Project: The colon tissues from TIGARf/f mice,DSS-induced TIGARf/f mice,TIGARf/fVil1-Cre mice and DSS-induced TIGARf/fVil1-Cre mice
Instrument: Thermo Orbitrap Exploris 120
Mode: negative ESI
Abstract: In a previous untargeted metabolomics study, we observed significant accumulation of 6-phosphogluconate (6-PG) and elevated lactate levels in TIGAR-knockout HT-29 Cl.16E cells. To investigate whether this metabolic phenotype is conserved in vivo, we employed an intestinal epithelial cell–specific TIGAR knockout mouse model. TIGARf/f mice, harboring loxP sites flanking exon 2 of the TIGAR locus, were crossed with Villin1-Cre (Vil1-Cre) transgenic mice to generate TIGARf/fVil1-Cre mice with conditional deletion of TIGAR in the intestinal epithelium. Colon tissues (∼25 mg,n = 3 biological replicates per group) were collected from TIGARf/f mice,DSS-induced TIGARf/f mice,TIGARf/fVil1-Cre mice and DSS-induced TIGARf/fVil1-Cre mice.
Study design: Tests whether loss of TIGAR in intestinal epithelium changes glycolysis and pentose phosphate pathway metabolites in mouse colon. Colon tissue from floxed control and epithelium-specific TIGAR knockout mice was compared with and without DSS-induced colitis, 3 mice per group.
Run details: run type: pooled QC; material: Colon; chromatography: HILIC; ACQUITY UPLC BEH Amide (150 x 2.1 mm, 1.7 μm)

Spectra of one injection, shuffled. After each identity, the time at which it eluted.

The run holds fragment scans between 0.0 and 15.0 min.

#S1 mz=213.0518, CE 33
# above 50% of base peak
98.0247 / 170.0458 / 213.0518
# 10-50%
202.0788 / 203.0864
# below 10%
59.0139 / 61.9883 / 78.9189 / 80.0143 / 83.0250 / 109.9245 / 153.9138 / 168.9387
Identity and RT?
C8H9N2O5-; most likely C8H10N2O5 as [M-H]-. No structure assigned. Estimated probability 0.77. Eluted at 2.9 min.
Peak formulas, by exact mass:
  59.0139: C2H3O2-
  98.0247: C4H4NO2-
  170.0458: C7H8NO4-
  213.0518: C8H9N2O5- precursor

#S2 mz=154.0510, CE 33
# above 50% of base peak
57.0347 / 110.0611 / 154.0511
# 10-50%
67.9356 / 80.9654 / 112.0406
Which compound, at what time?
C7H8NO3-; most likely C7H9NO3 as [M-H]-. No structure assigned. Estimated probability 0.97. Eluted at 3.6 min.
Peak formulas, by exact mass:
  57.0347: C3H5O-
  110.0611: C6H8NO-
  112.0406: C5H6NO2-
  154.0511: C7H8NO3- precursor

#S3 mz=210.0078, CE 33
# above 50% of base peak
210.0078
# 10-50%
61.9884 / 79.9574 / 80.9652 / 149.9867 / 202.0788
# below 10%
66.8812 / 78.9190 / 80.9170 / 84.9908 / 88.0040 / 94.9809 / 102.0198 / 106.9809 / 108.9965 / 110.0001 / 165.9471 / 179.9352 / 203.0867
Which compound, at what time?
The ion is C5H8NO6S-. Likely class: Carboxylic acids and derivatives. Estimated probability 1.00. Eluted at 2.7 min.
Peak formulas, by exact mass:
  80.9652: HO3S-
  94.9809: CH3O3S-
  102.0198: C3H4NO3-
  106.9809: C2H3O3S-
  108.9965: C2H5O3S-
  149.9867: C3H4NO4S-
  210.0078: C5H8NO6S- precursor

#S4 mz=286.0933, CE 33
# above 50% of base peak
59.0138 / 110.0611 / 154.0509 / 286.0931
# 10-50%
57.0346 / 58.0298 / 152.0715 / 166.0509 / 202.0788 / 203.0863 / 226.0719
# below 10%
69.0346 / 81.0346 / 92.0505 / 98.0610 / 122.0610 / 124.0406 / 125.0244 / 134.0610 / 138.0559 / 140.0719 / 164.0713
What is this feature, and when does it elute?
The ion is C12H16NO7-. Estimated probability 0.95. Eluted at 3.5 min.
Peak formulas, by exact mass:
  57.0346: C3H5O-
  58.0298: C2H4NO-
  59.0138: C2H3O2-
  81.0346: C5H5O-
  110.0611: C6H8NO-
  122.0610: C7H8NO-
  124.0406: C6H6NO2-
  125.0244: C6H5O3-
  140.0719: C7H10NO2-
  152.0715: C8H10NO2-
  154.0509: C7H8NO3-
  164.0713: C9H10NO2-
  166.0509: C8H8NO3-
  226.0719: C10H12NO5-
  286.0931: C12H16NO7- precursor

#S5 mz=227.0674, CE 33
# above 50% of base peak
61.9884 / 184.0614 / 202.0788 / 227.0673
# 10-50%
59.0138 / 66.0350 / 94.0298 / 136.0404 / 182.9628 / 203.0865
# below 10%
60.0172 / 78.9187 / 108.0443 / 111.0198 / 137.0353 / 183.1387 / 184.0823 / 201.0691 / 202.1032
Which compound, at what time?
The ion is C9H11N2O5-. Likely class: Pyrimidine nucleosides. Estimated probability 1.00. Eluted at 2.7 min.
Peak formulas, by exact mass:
  59.0138: C2H3O2-
  66.0350: C4H4N-
  94.0298: C5H4NO-
  136.0404: C7H6NO2-
  137.0353: C6H5N2O2-
  184.0614: C8H10NO4-
  227.0673: C9H11N2O5- precursor

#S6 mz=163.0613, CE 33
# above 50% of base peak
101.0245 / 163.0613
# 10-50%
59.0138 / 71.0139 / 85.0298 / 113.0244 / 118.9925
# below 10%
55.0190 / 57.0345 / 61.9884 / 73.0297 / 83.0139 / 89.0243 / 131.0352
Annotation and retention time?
The ion is C6H11O5-. Likely class: Organooxygen compounds. Estimated probability 1.00. Eluted at 4.4 min.
Peak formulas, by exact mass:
  55.0190: C3H3O-
  57.0345: C3H5O-
  59.0138: C2H3O2-
  71.0139: C3H3O2-
  73.0297: C3H5O2-
  83.0139: C4H3O2-
  85.0298: C4H5O2-
  89.0243: C3H5O3-
  101.0245: C4H5O3-
  113.0244: C5H5O3-
  131.0352: C5H7O4-
  163.0613: C6H11O5- precursor

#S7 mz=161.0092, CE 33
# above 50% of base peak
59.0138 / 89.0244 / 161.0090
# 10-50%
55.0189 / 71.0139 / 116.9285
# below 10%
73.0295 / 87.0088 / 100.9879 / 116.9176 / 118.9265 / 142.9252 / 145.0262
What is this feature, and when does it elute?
The ion is C5H5O6-. Estimated probability 0.99. Eluted at 4.3 min.
Peak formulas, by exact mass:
  55.0189: C3H3O-
  59.0138: C2H3O2-
  71.0139: C3H3O2-
  87.0088: C3H3O3-
  89.0244: C3H5O3-
  100.9879: C3HO4-
  161.0090: C5H5O6- precursor

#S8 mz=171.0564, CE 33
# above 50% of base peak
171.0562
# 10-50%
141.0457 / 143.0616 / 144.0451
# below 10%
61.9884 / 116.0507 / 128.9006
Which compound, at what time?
The ion is C10H7N2O-. Estimated probability 1.00. Eluted at 2.7 min.
Peak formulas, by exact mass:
  116.0507: C8H6N-
  141.0457: C9H5N2-
  143.0616: C9H7N2-
  144.0451: C9H6NO-
  171.0562: C10H7N2O- precursor

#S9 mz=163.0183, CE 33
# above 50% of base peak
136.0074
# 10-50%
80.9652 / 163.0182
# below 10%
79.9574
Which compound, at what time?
C4H7N2O3S-; most likely C4H8N2O3S as [M-H]-. No structure assigned. Estimated probability 0.92. Eluted at 3.3 min.
Peak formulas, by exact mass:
  80.9652: HO3S-
  136.0074: C3H6NO3S-
  163.0182: C4H7N2O3S- precursor

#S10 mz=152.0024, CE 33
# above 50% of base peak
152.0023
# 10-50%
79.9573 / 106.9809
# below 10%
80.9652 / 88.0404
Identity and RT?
The ion is C3H6NO4S-. Likely class: Organic sulfonic acids and derivatives. Estimated probability 1.00. Eluted at 4.5 min.
Peak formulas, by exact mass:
  80.9652: HO3S-
  88.0404: C3H6NO2-
  106.9809: C2H3O3S-
  152.0023: C3H6NO4S- precursor

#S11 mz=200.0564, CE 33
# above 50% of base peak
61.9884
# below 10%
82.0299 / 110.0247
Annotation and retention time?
The ion is C8H10NO5-. Estimated probability 0.95. Eluted at 3.7 min.
Peak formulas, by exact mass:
  110.0247: C5H4NO2-

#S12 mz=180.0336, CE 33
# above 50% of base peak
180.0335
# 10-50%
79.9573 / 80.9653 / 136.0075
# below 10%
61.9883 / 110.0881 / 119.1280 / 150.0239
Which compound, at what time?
Precursor ion composition C5H10NO4S-; no structure assigned. Eluted at 4.6 min.
Peak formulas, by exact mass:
  80.9653: HO3S-
  136.0075: C3H6NO3S-
  150.0239: C4H8NO3S-
  180.0335: C5H10NO4S- precursor

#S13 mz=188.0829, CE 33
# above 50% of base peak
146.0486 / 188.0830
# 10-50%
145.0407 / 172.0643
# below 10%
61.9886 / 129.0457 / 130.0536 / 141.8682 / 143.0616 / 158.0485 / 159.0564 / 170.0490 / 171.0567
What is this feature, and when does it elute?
C10H10N3O-; most likely C10H11N3O as [M-H]-. No structure assigned. Estimated probability 0.98. Eluted at 4.5 min.
Peak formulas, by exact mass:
  143.0616: C9H7N2-
  145.0407: C8H5N2O-
  146.0486: C8H6N2O-•
  159.0564: C9H7N2O-
  171.0567: C10H7N2O-
  172.0643: C10H8N2O-•
  188.0830: C10H10N3O- precursor
Structure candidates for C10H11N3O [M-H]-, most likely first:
  5-(3-aminoprop-1-enyl)-1,3-dihydrobenzimidazol-2-one, NCC=Cc1ccc2[nH]c(=O)[nH]c2c1: 0.10
  NC1Cc2cccc3[nH]c(=O)n(c23)C1: 0.04
  none of these: 0.86

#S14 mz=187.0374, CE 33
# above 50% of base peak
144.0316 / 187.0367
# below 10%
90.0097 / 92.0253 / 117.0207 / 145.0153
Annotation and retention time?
C7H3N6O-; most likely C7H4N6O as [M-H]-. No structure assigned. Estimated probability 0.91. Eluted at 3.0 min.
Structure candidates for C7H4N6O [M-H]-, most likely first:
  2-amino-4-oxo-3H-pteridine-6-carbonitrile, N#Cc1cnc2nc(N)[nH]c(=O)c2n1: 0.27
  N#Cc1cnc2c(=O)[nH]c(N)nc2n1 (in silico): 0.07
  none of these: 0.66

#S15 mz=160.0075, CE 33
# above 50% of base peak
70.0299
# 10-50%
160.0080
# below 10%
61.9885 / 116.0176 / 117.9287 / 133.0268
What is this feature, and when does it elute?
The ion is C5H6NO3S-. Estimated probability 1.00. Eluted at 4.7 min.
Peak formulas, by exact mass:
  70.0299: C3H4NO-
  116.0176: C4H6NOS-
  160.0080: C5H6NO3S- precursor

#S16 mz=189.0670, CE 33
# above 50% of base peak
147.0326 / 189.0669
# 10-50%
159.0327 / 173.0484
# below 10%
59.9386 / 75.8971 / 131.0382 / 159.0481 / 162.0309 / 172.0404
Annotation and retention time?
C10H9N2O2-; most likely C10H10N2O2 as [M-H]-. No structure assigned. Estimated probability 0.97. Eluted at 4.7 min.
Peak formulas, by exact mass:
  147.0326: C8H5NO2-•
  159.0327: C9H5NO2-•
  172.0404: C10H6NO2-
  173.0484: C10H7NO2-•
  189.0669: C10H9N2O2- precursor
